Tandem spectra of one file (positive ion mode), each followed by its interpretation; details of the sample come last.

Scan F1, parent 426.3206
337.2510 | 50 "C24H33O+ (H11NO4 lost)"; 355.2633 | 1000 "C24H35O2+ (H9NO3 lost)"; 373.2732 | 512 "C24H37O3+ (2 H2O + NH3 lost)"; 391.2831 | 59 "C24H39O4+ (H2O + NH3 lost)"; 409.1613 | 113; 426.3214 | 270 "precursor"
Level 2: cholic acid | C24H40O5 | [M+NH4]+ | CC(CCC(=O)O)C1CCC2C3C(O)CC4CC(O)CCC4(C)C3CC(O)C12C. RT = 0.5 min

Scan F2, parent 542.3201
184.0719 | 225 "C5H15NO4P+"; 261.1117 | 38 "C15H17O4+"; 457.2565 | 42 "C23H40NO6P+•"; 468.3074 | 115; 469.1169 | 73; 502.2778 | 42; 502.3151 | 308; 524.3146 | 52 "C28H47NO6P+ (H2O lost)"
525.1803 | 184; 542.3217 | 1000 "precursor"
lysophosphatidylcholine; LPC 20:5; C28H48NO7P; [M+H]+. RT = 1.1 min

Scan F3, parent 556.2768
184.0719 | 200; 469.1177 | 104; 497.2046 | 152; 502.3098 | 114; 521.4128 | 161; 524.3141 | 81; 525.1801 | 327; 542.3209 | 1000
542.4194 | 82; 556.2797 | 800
Unknown. RT = 1.1 min

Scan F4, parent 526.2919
184.0719 | 336 "C5H15NO4P+"; 185.0753 | 152; 186.0762 | 84; 385.2728 | 1000 "C25H37O3+"; 467.2697 | 42; 508.2795 | 50 "C27H43NO6P+ (H2O lost)"; 522.3442 | 824; 526.2906 | 710 "precursor"
The ion is C27H45NO7P+. (p = 0.96). RT = 1.2 min

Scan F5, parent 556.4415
89.0599 | 40 "C4H9O2+"; 133.0853 | 101 "C6H13O3+"; 177.1103 | 59; 221.1380 | 13; 327.1995 | 18 "C14H31O8+"; 371.2267 | 386 "C16H35O9+"; 498.3452 | 28; 533.3421 | 25
539.4130 | 60 "C28H59O9+ (NH3 lost)"; 556.4403 | 1000 "precursor"
Ion C28H62NO9+, likely [M+NH4]+ of C28H58O9; structure open. Class: Organooxygen compounds. (p = 0.99). RT = 1.6 min.
Ranked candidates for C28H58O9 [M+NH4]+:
Octaethylene glycol monododecyl ether, CCCCCCCCCCCCOCCOCCOCCOCCOCCOCCOCCOCCO 0.55
none of these 0.45

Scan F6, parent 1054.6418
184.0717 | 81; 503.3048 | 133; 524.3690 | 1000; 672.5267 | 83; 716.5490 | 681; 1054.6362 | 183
Unassigned. RT = 2.3 min

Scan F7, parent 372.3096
81.0709 | 111; 95.0862 | 112 "C7H11+"; 133.0994 | 84; 161.1319 | 102 "C12H17+"; 163.1468 | 79 "C12H19+"; 245.2252 | 544 "C18H29+"; 263.2355 | 1000 "C18H31O+"; 337.2720 | 732 "C21H37O3+ (H2O + NH3 lost)"
355.2824 | 511 "C21H39O4+ (NH3 lost)"; 372.3093 | 228 "precursor"
The ion is C21H42NO4+. (p = 1.00). RT = 2.3 min

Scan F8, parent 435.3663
89.0597 | 55; 127.0881 | 107; 133.0872 | 268; 147.1121 | 32; 177.1084 | 178; 229.0023 | 94; 239.1476 | 1000 "C10H23O6+"; 399.3287 | 78
417.3223 | 107; 435.3680 | 511 "precursor"
The ion is C24H51O6+. Another ion of the same compound would help confirm this. (p = 0.95). RT = 2.6 min

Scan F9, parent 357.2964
121.1012 | 123 "C9H13+"; 135.1143 | 185; 247.2408 | 397 "C18H31+"; 265.2520 | 929 "C18H33O+ (C3H8O3 lost)"; 283.2603 | 198; 292.9881 | 121; 339.2883 | 971 "C21H39O3+ (H2O lost)"; 340.3576 | 117
341.0923 | 133; 357.2967 | 1000 "precursor"
[M+H]+ of MG 18:1, C21H40O4. (p = 0.93). RT = 2.9 min

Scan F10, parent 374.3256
121.0999 | 142 "C9H13+"; 135.1154 | 175 "C10H15+"; 137.1291 | 79; 149.1324 | 122 "C11H17+"; 247.2399 | 437 "C18H31+"; 265.2501 | 854 "C18H33O+"; 283.2613 | 189 "C18H35O2+ (C3H9NO2 lost)"; 339.2871 | 999 "C21H39O3+ (H2O + NH3 lost)"
357.2975 | 1000 "C21H41O4+ (NH3 lost)"; 374.3239 | 88 "precursor"
The ion is C21H44NO4+. (p = 1.00). RT = 2.9 min

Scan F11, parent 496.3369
104.1068 | 34 "C5H14NO+"; 124.9980 | 26; 184.0719 | 328 "C5H15NO4P+"; 283.1732 | 35; 313.2682 | 14; 355.3193 | 110 "C22H43O3+"; 435.2896 | 21; 478.3288 | 104 "C24H49NO6P+ (H2O lost)"
479.3882 | 34; 496.3371 | 1000 "precursor"
The ion is C24H51NO7P+. Class: Glycerophospholipids. (p = 1.00). RT = 3.0 min

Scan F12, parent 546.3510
104.1070 | 42 "C5H14NO+"; 146.9820 | 43 "C2H5NaO4P+"; 341.2381 | 33; 359.2434 | 42; 367.2764 | 58; 443.2850 | 39; 459.2459 | 135 "C21H41NaO7P+ (C5H13N lost)"; 487.2765 | 345 "C23H45NaO7P+ (C3H9N lost)"
518.3181 | 281 "C24H50NNaO7P+ (C2H4 lost)"; 546.3499 | 1000 "precursor"
Ion C26H54NNaO7P+, likely [M+Na]+ of C26H54NO7P; structure open. Class: Glycerophospholipids. (p = 0.95). RT = 3.2 min

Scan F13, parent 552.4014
104.1074 | 28 "C5H14NO+"; 124.9987 | 12 "C2H6O4P+"; 184.0718 | 292 "C5H15NO4P+"; 459.2470 | 12; 487.2777 | 71; 518.3183 | 22; 534.3894 | 73 "C28H57NO6P+ (H2O lost)"; 546.3509 | 142
552.4003 | 1000 "precursor"
Level 3: LPC 20:0 | C28H58NO7P | [M+H]+. RT = 3.2 min

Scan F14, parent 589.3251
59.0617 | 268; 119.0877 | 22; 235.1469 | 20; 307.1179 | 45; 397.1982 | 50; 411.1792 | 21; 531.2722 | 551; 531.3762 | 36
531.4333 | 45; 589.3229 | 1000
Unknown. RT = 3.6 min

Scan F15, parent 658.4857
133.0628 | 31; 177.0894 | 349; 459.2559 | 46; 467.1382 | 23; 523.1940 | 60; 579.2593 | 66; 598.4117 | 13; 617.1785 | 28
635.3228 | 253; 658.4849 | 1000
Unassigned. RT = 3.8 min

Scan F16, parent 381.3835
310.3088 | 1000 "C20H40NO+ (C4H9N lost)"; 319.2979 | 59; 336.3263 | 106 "C22H42NO+ (C2H7N lost)"; 381.3822 | 784 "precursor"
The ion is C24H49N2O+. (p = 0.97). RT = 3.9 min

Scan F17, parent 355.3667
69.0712 | 31; 83.0862 | 32; 135.1160 | 36; 303.3038 | 123; 321.3143 | 220; 338.3410 | 1000 "C22H44NO+ (NH3 lost)"
Tentative composition C22H47N2O+. (p = 0.81). RT = 4.6 min

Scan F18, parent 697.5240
184.0728 | 24; 514.4573 | 157; 590.4504 | 21; 608.4627 | 206; 638.4506 | 261 "C34H66NNaO6P+ (C3H9N lost)"; 697.5237 | 1000 "precursor"
Ion C37H75N2NaO6P+, likely [M+Na]+ of C37H75N2O6P; structure open. (p = 0.98). RT = 5.2 min

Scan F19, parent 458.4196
98.0965 | 6 "C6H12N+"; 156.1369 | 32 "C9H18NO+"; 174.1479 | 139 "C9H20NO2+"; 325.3085 | 143 "C21H41O2+"; 440.4063 | 12 "C27H54NO3+ (H2O lost)"; 458.4187 | 1000 "precursor"
The ion is C27H56NO4+. (p = 0.99). RT = 5.2 min

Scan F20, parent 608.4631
104.1069 | 16 "C5H14NO+"; 149.0237 | 14 "C8H5O3+"; 184.0718 | 141 "C5H15NO4P+"; 391.2819 | 28; 425.3918 | 9; 453.3827 | 19; 512.4100 | 23; 512.4656 | 194 "C31H62NO4+ (CH5O3P lost)"
590.4548 | 62 "C32H65NO6P+ (H2O lost)"; 608.4634 | 1000 "precursor"
LPC 24:0, C32H66NO7P, [M+H]+; lysophosphatidylcholine by its class-specific fragments. RT = 5.3 min

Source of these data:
Sample origin: Mus musculus
Treatment: maternal control diet plus BPA
Material: plasma
Time: 10 months
Study: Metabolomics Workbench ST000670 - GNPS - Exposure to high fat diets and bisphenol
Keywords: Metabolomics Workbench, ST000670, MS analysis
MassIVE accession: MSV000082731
